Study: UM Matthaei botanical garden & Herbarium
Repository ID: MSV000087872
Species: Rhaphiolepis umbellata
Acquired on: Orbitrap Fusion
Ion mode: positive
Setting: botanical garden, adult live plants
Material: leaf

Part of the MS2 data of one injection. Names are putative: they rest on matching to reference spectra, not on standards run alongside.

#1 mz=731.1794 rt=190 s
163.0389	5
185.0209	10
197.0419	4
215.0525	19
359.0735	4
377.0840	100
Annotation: Composition C32H36NaO18+; not identified further. Estimated probability 0.98.
Annotated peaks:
  m/z 163.0389 C9H7O3+
  m/z 185.0209 C9H6NaO3+
  m/z 197.0419 C7H10NaO5+
  m/z 215.0525 C7H12NaO6+
  m/z 359.0735 C16H16NaO8+
  m/z 377.0840 C16H18NaO9+

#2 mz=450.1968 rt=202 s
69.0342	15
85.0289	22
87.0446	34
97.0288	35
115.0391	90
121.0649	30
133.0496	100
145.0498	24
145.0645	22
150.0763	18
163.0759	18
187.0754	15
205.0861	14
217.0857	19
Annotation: osmanthuside H, OCC1(O)COC(OCC2OC(OCCc3ccc(O)cc3)C(O)C(O)C2O)C1O or a close isomer (C19H28O11, [M+NH4]+). Class: Phenols. Estimated probability 0.92.
Annotated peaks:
  m/z 69.0342 C4H5O+
  m/z 85.0289 C4H5O2+
  m/z 87.0446 C4H7O2+
  m/z 97.0288 C5H5O2+
  m/z 115.0391 C5H7O3+
  m/z 121.0649 C8H9O+
  m/z 133.0496 C5H9O4+
  m/z 145.0498 C6H9O4+
  m/z 145.0645 C10H9O+
  m/z 150.0763 C5H12NO4+
  m/z 163.0759 C10H11O2+
  m/z 187.0754 C12H11O2+
  m/z 205.0861 C12H13O3+
  m/z 217.0857 C13H13O3+

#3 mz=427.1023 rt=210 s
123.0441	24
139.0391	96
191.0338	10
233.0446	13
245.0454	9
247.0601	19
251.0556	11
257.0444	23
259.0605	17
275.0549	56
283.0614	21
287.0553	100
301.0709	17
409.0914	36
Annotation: Likely formula C22H18O9 ([M+H]+, ion C22H19O9+). Estimated probability 0.96.
Annotated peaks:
  m/z 123.0441 C7H7O2+
  m/z 139.0391 C7H7O3+
  m/z 191.0338 C10H7O4+
  m/z 233.0446 C12H9O5+ (loss of C10H10O4)
  m/z 245.0454 C13H9O5+ (loss of C9H10O4)
  m/z 247.0601 C13H11O5+ (loss of C9H8O4)
  m/z 251.0556 C12H11O6+ (loss of C10H8O3)
  m/z 257.0444 C14H9O5+ (loss of C8H10O4)
  m/z 259.0605 C14H11O5+ (loss of C8H8O4)
  m/z 275.0549 C14H11O6+ (loss of C8H8O3)
  m/z 283.0614 C16H11O5+ (loss of C6H8O4)
  m/z 287.0553 C15H11O6+ (loss of C7H8O3)
  m/z 301.0709 C16H13O6+ (loss of C6H6O3)
  m/z 409.0914 C22H17O8+ (loss of H2O)

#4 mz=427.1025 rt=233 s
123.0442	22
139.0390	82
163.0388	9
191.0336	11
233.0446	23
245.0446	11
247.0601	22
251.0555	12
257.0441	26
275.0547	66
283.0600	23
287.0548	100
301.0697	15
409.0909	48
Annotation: Composition C22H19O9+; not identified further. Estimated probability 1.00.
Annotated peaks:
  m/z 123.0442 C7H7O2+
  m/z 139.0390 C7H7O3+
  m/z 163.0388 C9H7O3+
  m/z 191.0336 C10H7O4+
  m/z 233.0446 C12H9O5+ (loss of C10H10O4)
  m/z 245.0446 C13H9O5+ (loss of C9H10O4)
  m/z 247.0601 C13H11O5+ (loss of C9H8O4)
  m/z 251.0555 C12H11O6+ (loss of C10H8O3)
  m/z 257.0441 C14H9O5+ (loss of C8H10O4)
  m/z 275.0547 C14H11O6+ (loss of C8H8O3)
  m/z 283.0600 C16H11O5+ (loss of C6H8O4)
  m/z 287.0548 C15H11O6+ (loss of C7H8O3)
  m/z 409.0909 C22H17O8+ (loss of H2O)

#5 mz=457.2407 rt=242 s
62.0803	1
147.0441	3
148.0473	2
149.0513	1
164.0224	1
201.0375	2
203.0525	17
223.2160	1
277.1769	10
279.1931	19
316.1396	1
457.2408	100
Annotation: Likely formula C21H38O9 ([M+Na]+, ion C21H38NaO9+). Estimated probability 0.97.
Annotated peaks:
  m/z 147.0441 C9H7O2+
  m/z 201.0375 C6H10NaO6+
  m/z 203.0525 C6H12NaO6+
  m/z 277.1769 C15H26NaO3+ (loss of C6H12O6)
  m/z 279.1931 C15H28NaO3+ (loss of C6H10O6)
  m/z 457.2408 C21H38NaO9+ precursor

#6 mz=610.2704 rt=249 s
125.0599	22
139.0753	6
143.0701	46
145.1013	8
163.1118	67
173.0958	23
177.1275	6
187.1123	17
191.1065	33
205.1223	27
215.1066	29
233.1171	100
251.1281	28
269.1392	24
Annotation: Likely formula C26H40O15 ([M+NH4]+, ion C26H44NO15+). Estimated probability 0.98.
Annotated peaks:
  m/z 125.0599 C7H9O2+
  m/z 139.0753 C8H11O2+
  m/z 143.0701 C7H11O3+
  m/z 145.1013 C11H13+
  m/z 163.1118 C11H15O+
  m/z 173.0958 C12H13O+
  m/z 177.1275 C12H17O+
  m/z 187.1123 C13H15O+
  m/z 191.1065 C12H15O2+
  m/z 205.1223 C13H17O2+
  m/z 215.1066 C14H15O2+
  m/z 233.1171 C14H17O3+
  m/z 251.1281 C14H19O4+
  m/z 269.1392 C14H21O5+

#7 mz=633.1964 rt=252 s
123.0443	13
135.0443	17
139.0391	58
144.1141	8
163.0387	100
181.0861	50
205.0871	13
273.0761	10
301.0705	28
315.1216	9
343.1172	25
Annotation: Likely formula C34H32O12 ([M+H]+, ion C34H33O12+). Estimated probability 0.93.
Annotated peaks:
  m/z 123.0443 C7H7O2+
  m/z 135.0443 C8H7O2+
  m/z 139.0391 C7H7O3+
  m/z 163.0387 C9H7O3+
  m/z 181.0861 C10H13O3+
  m/z 205.0871 C12H13O3+
  m/z 273.0761 C15H13O5+
  m/z 301.0705 C16H13O6+
  m/z 343.1172 C19H19O6+

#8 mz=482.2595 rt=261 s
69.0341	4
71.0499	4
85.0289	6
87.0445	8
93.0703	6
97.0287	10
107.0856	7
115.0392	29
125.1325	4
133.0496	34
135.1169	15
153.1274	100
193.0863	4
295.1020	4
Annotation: Likely formula C21H36O11 ([M+NH4]+, ion C21H40NO11+). Estimated probability 0.97.
Possible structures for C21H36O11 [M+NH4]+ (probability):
  C=CC1(C)CCC(C(C)(C)OC2OC(COC3OCC(O)(CO)C3O)C(O)C(O)C2O)O1: 13%
  CC1(C)C2CCC(O)(COC3OC(COC4OCC(O)(CO)C4O)C(O)C(O)C3O)C1C2: 4%
  CC1(C)OC2(C)CCC1CC2OC1OC(COC2OCC(O)(CO)C2O)C(O)C(O)C1O: 4%
  Linalool oxide D 3-[apiosyl-(1->6)-glucoside], C=CC1(C)CCC(OC2OC(COC3OCC(O)(CO)C3O)C(O)C(O)C2O)C(C)(C)O1: 4%
  something else: 75%
Annotated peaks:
  m/z 69.0341 C4H5O+
  m/z 85.0289 C4H5O2+
  m/z 87.0445 C4H7O2+
  m/z 93.0703 C7H9+
  m/z 97.0287 C5H5O2+
  m/z 107.0856 C8H11+
  m/z 115.0392 C5H7O3+
  m/z 125.1325 C9H17+
  m/z 133.0496 C5H9O4+
  m/z 135.1169 C10H15+
  m/z 153.1274 C10H17O+

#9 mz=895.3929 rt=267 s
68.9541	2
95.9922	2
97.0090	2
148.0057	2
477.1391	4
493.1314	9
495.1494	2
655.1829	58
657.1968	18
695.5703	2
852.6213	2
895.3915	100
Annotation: Unknown.

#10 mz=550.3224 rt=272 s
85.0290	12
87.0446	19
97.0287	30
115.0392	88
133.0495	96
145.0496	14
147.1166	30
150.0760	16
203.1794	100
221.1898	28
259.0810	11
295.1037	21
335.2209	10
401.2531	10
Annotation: Likely formula C26H44O11 ([M+NH4]+, ion C26H48NO11+). Estimated probability 0.97.
Annotated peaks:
  m/z 85.0290 C4H5O2+
  m/z 87.0446 C4H7O2+
  m/z 97.0287 C5H5O2+
  m/z 115.0392 C5H7O3+
  m/z 133.0495 C5H9O4+
  m/z 145.0496 C6H9O4+
  m/z 147.1166 C11H15+
  m/z 150.0760 C5H12NO4+
  m/z 203.1794 C15H23+
  m/z 221.1898 C15H25O+
  m/z 259.0810 C11H15O7+
  m/z 295.1037 C11H19O9+
  m/z 401.2531 C21H37O7+ (loss of C5H11NO4)

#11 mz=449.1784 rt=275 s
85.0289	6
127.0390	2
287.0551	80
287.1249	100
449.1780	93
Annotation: Likely formula C21H30O9 ([M+Na]+, ion C21H30NaO9+). Estimated probability 0.99.
Annotated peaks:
  m/z 85.0289 C4H5O2+
  m/z 287.1249 C15H20NaO4+ (loss of C6H10O5)
  m/z 449.1780 C21H30NaO9+ precursor

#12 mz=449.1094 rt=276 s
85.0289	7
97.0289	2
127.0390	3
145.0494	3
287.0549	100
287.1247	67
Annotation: Composition C21H21O11+; not identified further. Estimated probability 0.97.
Annotated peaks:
  m/z 85.0289 C4H5O2+
  m/z 287.0549 C15H11O6+ (loss of C6H10O5)

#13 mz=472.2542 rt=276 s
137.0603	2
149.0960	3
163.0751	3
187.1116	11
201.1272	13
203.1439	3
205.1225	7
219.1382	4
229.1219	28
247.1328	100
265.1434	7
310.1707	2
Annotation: Likely formula C23H34O9 ([M+NH4]+, ion C23H38NO9+). Estimated probability 0.97.
Annotated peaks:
  m/z 187.1116 C13H15O+
  m/z 201.1272 C14H17O+
  m/z 205.1225 C13H17O2+
  m/z 229.1219 C15H17O2+
  m/z 247.1328 C15H19O3+
  m/z 265.1434 C15H21O4+

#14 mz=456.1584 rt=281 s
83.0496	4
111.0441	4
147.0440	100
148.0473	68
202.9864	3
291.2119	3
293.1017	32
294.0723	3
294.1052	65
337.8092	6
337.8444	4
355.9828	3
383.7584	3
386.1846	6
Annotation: No annotation.

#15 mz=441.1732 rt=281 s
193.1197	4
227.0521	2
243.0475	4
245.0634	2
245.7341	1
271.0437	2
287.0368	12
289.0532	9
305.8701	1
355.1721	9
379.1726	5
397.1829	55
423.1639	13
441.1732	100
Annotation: Likely formula C19H30O10 ([M+Na]+, ion C19H30NaO10+). Estimated probability 0.99.
Possible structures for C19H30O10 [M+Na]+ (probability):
  CC(C)C1=CC(OC2OC(COC(=O)CC(=O)O)C(O)C(O)C2O)C(C)(O)CC1: 12%
  C=CC(C)(O)CCC=C(C)COC1OC(COC(=O)CC(=O)O)C(O)C(O)C1O (in silico): 8%
  something else: 80%
Annotated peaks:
  m/z 193.1197 C10H18NaO2+
  m/z 243.0475 C8H12NaO7+ (loss of C11H18O3)
  m/z 287.0368 C9H12NaO9+ (loss of C10H18O)
  m/z 289.0532 C9H14NaO9+ (loss of C10H16O)
  m/z 355.1721 C16H28NaO7+ (loss of C3H2O3)
  m/z 379.1726 C18H28NaO7+ (loss of CH2O3)
  m/z 397.1829 C18H30NaO8+ (loss of CO2)
  m/z 423.1639 C19H28NaO9+ (loss of H2O)
  m/z 441.1732 C19H30NaO10+ precursor

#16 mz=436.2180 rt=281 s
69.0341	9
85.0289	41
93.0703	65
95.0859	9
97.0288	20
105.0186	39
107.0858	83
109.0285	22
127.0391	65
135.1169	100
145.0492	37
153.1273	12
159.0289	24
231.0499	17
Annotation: Likely formula C19H30O10 ([M+NH4]+, ion C19H34NO10+). Estimated probability 0.99.
Possible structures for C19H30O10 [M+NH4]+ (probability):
  CC(C)C1=CC(OC2OC(COC(=O)CC(=O)O)C(O)C(O)C2O)C(C)(O)CC1: 11%
  CC(C)C1=C(OC2OC(COC(=O)CC(=O)O)C(O)C(O)C2O)CC(C)(O)CC1: 4%
  something else: 85%
Annotated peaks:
  m/z 69.0341 C4H5O+
  m/z 85.0289 C4H5O2+
  m/z 93.0703 C7H9+
  m/z 95.0859 C7H11+
  m/z 97.0288 C5H5O2+
  m/z 105.0186 C3H5O4+
  m/z 107.0858 C8H11+
  m/z 109.0285 C6H5O2+
  m/z 127.0391 C6H7O3+
  m/z 135.1169 C10H15+
  m/z 145.0492 C6H9O4+
  m/z 153.1273 C10H17O+
  m/z 159.0289 C6H7O5+
  m/z 231.0499 C9H11O7+

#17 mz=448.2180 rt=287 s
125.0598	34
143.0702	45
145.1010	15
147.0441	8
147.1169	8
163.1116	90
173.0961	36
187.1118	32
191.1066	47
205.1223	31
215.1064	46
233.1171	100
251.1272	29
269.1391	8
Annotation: Likely formula C20H30O10 ([M+NH4]+, ion C20H34NO10+). Estimated probability 0.99.
Possible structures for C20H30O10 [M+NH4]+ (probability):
  CC(C=CC(=O)O)=CC=CCC(OC1OC(CO)C(O)C(O)C1O)C(C)CC(=O)O: 41%
  something else: 59%
Annotated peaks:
  m/z 125.0598 C7H9O2+
  m/z 143.0702 C7H11O3+
  m/z 145.1010 C11H13+
  m/z 147.0441 C9H7O2+
  m/z 147.1169 C11H15+
  m/z 163.1116 C11H15O+
  m/z 173.0961 C12H13O+
  m/z 187.1118 C13H15O+
  m/z 191.1066 C12H15O2+
  m/z 205.1223 C13H17O2+
  m/z 215.1064 C14H15O2+
  m/z 233.1171 C14H17O3+
  m/z 251.1272 C14H19O4+ (loss of C6H15NO6)
  m/z 269.1391 C14H21O5+ (loss of C6H13NO5)

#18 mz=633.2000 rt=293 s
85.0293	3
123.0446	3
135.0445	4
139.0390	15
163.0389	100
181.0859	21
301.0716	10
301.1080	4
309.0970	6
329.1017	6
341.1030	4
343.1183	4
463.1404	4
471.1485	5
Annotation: Likely formula C34H32O12 ([M+H]+, ion C34H33O12+). Estimated probability 0.94.
Annotated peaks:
  m/z 139.0390 C7H7O3+
  m/z 163.0389 C9H7O3+
  m/z 181.0859 C10H13O3+
  m/z 301.0716 C16H13O6+
  m/z 309.0970 C15H17O7+
  m/z 329.1017 C18H17O6+
  m/z 341.1030 C19H17O6+
  m/z 343.1183 C19H19O6+

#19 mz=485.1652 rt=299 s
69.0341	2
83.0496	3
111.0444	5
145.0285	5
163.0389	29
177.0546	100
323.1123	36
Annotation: Composition C22H29O12+; not identified further. Estimated probability 0.99.
Annotated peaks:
  m/z 111.0444 C6H7O2+
  m/z 145.0285 C9H5O2+
  m/z 163.0389 C9H7O3+
  m/z 177.0546 C10H9O3+
  m/z 323.1123 C16H19O7+ (loss of C6H10O5)

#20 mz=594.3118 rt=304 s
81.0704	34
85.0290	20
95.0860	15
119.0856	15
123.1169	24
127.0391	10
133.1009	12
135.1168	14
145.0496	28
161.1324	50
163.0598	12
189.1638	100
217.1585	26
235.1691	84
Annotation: Likely formula C27H44O13 ([M+NH4]+, ion C27H48NO13+). Estimated probability 0.99.
Annotated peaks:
  m/z 81.0704 C6H9+
  m/z 85.0290 C4H5O2+
  m/z 95.0860 C7H11+
  m/z 119.0856 C9H11+
  m/z 123.1169 C9H15+
  m/z 127.0391 C6H7O3+
  m/z 133.1009 C10H13+
  m/z 135.1168 C10H15+
  m/z 145.0496 C6H9O4+
  m/z 161.1324 C12H17+
  m/z 163.0598 C6H11O5+
  m/z 189.1638 C14H21+
  m/z 217.1585 C15H21O+
  m/z 235.1691 C15H23O2+

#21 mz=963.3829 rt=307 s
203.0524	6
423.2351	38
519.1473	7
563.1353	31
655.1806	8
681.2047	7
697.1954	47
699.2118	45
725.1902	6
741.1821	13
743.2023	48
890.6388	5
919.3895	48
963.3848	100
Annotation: No annotation.

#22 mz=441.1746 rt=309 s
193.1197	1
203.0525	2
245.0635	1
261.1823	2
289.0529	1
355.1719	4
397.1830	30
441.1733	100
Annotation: Likely formula C19H30O10 ([M+Na]+, ion C19H30NaO10+). Estimated probability 0.99.
Annotated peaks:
  m/z 203.0525 C6H12NaO6+
  m/z 261.1823 C15H26NaO2+ (loss of C4H4O8)
  m/z 289.0529 C9H14NaO9+ (loss of C10H16O)
  m/z 355.1719 C16H28NaO7+ (loss of C3H2O3)
  m/z 397.1830 C18H30NaO8+ (loss of CO2)
  m/z 441.1733 C19H30NaO10+ precursor

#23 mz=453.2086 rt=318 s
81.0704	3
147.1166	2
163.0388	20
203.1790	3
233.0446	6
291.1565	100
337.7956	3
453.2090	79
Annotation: Likely formula C21H34O9 ([M+Na]+, ion C21H34NaO9+). Estimated probability 0.92.
Annotated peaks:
  m/z 163.0388 C9H7O3+
  m/z 233.0446 C12H9O5+
  m/z 291.1565 C15H24NaO4+ (loss of C6H10O5)
  m/z 453.2090 C21H34NaO9+ precursor

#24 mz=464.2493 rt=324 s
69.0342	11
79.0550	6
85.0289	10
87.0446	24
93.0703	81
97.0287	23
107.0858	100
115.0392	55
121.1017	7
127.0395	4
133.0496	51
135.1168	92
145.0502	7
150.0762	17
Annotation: C21H34O10, [M+NH4]+: CC1(C)C2CC=C(COC3OC(COC4OCC(O)(CO)C4O)C(O)C(O)C3O)C1C2 or an isomer (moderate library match).
Annotated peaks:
  m/z 69.0342 C4H5O+
  m/z 79.0550 C6H7+
  m/z 85.0289 C4H5O2+
  m/z 87.0446 C4H7O2+
  m/z 93.0703 C7H9+
  m/z 97.0287 C5H5O2+
  m/z 107.0858 C8H11+
  m/z 115.0392 C5H7O3+
  m/z 127.0395 C6H7O3+
  m/z 133.0496 C5H9O4+
  m/z 135.1168 C10H15+
  m/z 145.0502 C6H9O4+
  m/z 150.0762 C5H12NO4+

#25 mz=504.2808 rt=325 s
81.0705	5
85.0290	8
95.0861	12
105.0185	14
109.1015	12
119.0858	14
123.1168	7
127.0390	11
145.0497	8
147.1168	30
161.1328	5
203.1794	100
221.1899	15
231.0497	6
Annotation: Likely formula C24H38O10 ([M+NH4]+, ion C24H42NO10+). Estimated probability 0.98.
Annotated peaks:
  m/z 81.0705 C6H9+
  m/z 85.0290 C4H5O2+
  m/z 95.0861 C7H11+
  m/z 105.0185 C3H5O4+
  m/z 109.1015 C8H13+
  m/z 119.0858 C9H11+
  m/z 123.1168 C9H15+
  m/z 127.0390 C6H7O3+
  m/z 145.0497 C6H9O4+
  m/z 147.1168 C11H15+
  m/z 161.1328 C12H17+
  m/z 203.1794 C15H23+
  m/z 221.1899 C15H25O+
  m/z 231.0497 C9H11O7+

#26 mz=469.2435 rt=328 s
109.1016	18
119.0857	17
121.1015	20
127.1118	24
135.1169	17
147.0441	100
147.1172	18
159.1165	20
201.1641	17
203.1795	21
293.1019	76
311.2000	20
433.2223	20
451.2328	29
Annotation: Ion formula probably C24H37O9+. Estimated probability 0.88.
Annotated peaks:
  m/z 109.1016 C8H13+
  m/z 119.0857 C9H11+
  m/z 121.1015 C9H13+
  m/z 127.1118 C8H15O+
  m/z 135.1169 C10H15+
  m/z 147.0441 C9H7O2+
  m/z 147.1172 C11H15+
  m/z 159.1165 C12H15+
  m/z 201.1641 C15H21+
  m/z 203.1795 C15H23+
  m/z 293.1019 C15H17O6+ (loss of C9H20O3)
  m/z 311.2000 C21H27O2+ (loss of C3H10O7)
  m/z 433.2223 C24H33O7+ (loss of 2 H2O)
  m/z 451.2328 C24H35O8+ (loss of H2O)

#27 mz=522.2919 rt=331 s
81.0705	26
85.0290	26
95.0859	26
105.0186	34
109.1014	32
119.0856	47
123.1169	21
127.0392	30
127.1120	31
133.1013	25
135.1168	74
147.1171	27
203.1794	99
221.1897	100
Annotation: Likely formula C24H40O11 ([M+NH4]+, ion C24H44NO11+). Estimated probability 0.94.
Annotated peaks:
  m/z 81.0705 C6H9+
  m/z 85.0290 C4H5O2+
  m/z 95.0859 C7H11+
  m/z 105.0186 C3H5O4+
  m/z 109.1014 C8H13+
  m/z 119.0856 C9H11+
  m/z 123.1169 C9H15+
  m/z 127.0392 C6H7O3+
  m/z 127.1120 C8H15O+
  m/z 133.1013 C10H13+
  m/z 135.1168 C10H15+
  m/z 147.1171 C11H15+
  m/z 203.1794 C15H23+
  m/z 221.1897 C15H25O+

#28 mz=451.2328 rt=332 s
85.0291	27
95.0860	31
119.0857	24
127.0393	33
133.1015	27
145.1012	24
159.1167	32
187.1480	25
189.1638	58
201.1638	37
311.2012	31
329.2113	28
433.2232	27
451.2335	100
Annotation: Ion formula probably C24H35O8+. Estimated probability 0.82.
Annotated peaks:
  m/z 85.0291 C4H5O2+
  m/z 95.0860 C7H11+
  m/z 119.0857 C9H11+
  m/z 127.0393 C6H7O3+
  m/z 133.1015 C10H13+
  m/z 145.1012 C11H13+
  m/z 159.1167 C12H15+
  m/z 187.1480 C14H19+
  m/z 189.1638 C14H21+
  m/z 201.1638 C15H21+
  m/z 311.2012 C21H27O2+ (loss of C3H8O6)
  m/z 329.2113 C21H29O3+ (loss of C3H6O5)
  m/z 433.2232 C24H33O7+ (loss of H2O)
  m/z 451.2335 C24H35O8+ precursor

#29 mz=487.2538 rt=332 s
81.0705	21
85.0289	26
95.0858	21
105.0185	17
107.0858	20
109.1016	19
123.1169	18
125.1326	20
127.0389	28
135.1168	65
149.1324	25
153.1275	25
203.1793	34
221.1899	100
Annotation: Composition C24H39O10+; not identified further. Estimated probability 0.94.
Annotated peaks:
  m/z 81.0705 C6H9+
  m/z 85.0289 C4H5O2+
  m/z 95.0858 C7H11+
  m/z 105.0185 C3H5O4+
  m/z 107.0858 C8H11+
  m/z 109.1016 C8H13+
  m/z 123.1169 C9H15+
  m/z 125.1326 C9H17+
  m/z 127.0389 C6H7O3+
  m/z 135.1168 C10H15+
  m/z 149.1324 C11H17+
  m/z 153.1275 C10H17O+
  m/z 203.1793 C15H23+
  m/z 221.1899 C15H25O+

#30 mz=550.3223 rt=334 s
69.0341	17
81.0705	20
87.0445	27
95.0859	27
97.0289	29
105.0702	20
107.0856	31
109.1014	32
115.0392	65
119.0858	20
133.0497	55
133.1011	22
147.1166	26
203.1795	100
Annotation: Likely formula C26H44O11 ([M+NH4]+, ion C26H48NO11+). Estimated probability 0.98.
Annotated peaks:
  m/z 69.0341 C4H5O+
  m/z 81.0705 C6H9+
  m/z 87.0445 C4H7O2+
  m/z 95.0859 C7H11+
  m/z 97.0289 C5H5O2+
  m/z 105.0702 C8H9+
  m/z 107.0856 C8H11+
  m/z 109.1014 C8H13+
  m/z 115.0392 C5H7O3+
  m/z 119.0858 C9H11+
  m/z 133.0497 C5H9O4+
  m/z 133.1011 C10H13+
  m/z 147.1166 C11H15+
  m/z 203.1795 C15H23+

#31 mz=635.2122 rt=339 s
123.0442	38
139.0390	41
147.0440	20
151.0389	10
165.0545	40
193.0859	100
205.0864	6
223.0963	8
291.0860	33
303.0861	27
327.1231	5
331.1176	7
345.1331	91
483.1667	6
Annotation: Likely formula C34H34O12 ([M+H]+, ion C34H35O12+). Class: Flavonoids. Estimated probability 0.99.
Annotated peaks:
  m/z 123.0442 C7H7O2+
  m/z 139.0390 C7H7O3+
  m/z 147.0440 C9H7O2+
  m/z 151.0389 C8H7O3+
  m/z 165.0545 C9H9O3+
  m/z 193.0859 C11H13O3+
  m/z 205.0864 C12H13O3+
  m/z 223.0963 C12H15O4+
  m/z 291.0860 C15H15O6+
  m/z 303.0861 C16H15O6+
  m/z 327.1231 C19H19O5+
  m/z 331.1176 C18H19O6+
  m/z 345.1331 C19H21O6+
  m/z 483.1667 C26H27O9+ (loss of C8H8O3)

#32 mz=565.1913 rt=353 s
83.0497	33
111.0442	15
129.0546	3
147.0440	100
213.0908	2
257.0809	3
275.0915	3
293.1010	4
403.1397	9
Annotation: Composition C27H33O13+; not identified further. Estimated probability 0.95.
Annotated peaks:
  m/z 83.0497 C5H7O+
  m/z 111.0442 C6H7O2+
  m/z 147.0440 C9H7O2+
  m/z 403.1397 C21H23O8+ (loss of C6H10O5)

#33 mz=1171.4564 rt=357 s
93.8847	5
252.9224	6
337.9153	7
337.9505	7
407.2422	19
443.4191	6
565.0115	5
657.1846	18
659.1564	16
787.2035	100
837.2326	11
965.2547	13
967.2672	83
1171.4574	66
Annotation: Unknown.
